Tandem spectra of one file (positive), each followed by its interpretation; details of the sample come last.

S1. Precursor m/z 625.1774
83.918 6
223.948 6
243.973 6
267.977 6
313.071 90 C17H13O6+
339.087 11 C19H15O6+
343.081 100 C18H15O7+
353.103 8 C20H17O6+
367.081 54 C20H15O7+
397.089 16
409.094 11
427.104 11
445.112 24 C22H21O10+
463.126 13
Annotation: The ion is C28H33O16+. Confidence 1.00. Eluted at 2.4 min.

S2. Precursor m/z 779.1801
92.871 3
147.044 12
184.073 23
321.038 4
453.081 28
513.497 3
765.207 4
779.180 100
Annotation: Unknown. Eluted at 2.4 min.

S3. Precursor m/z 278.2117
91.054 55 C7H7+
97.101 3 C7H13+
101.995 2
125.096 5 C8H13O+
130.886 3
136.112 40 C9H14N+
186.149 14 C10H20NO2+
261.174 3
270.049 3
278.211 100 C17H28NO2+ precursor
Annotation: The ion is C17H28NO2+. Confidence 1.00. Eluted at 2.4 min.

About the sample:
Source: Cucumis melo
Instrument: Q Exactive
Preparation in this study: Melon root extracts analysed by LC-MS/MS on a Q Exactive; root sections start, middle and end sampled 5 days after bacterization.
Run details: treatment: Pseudomonas 1606 plus Bacillus FZB42; material: root, start section; time: 5 days
Project: bacterized roots
Tags: Bacterized melon roots
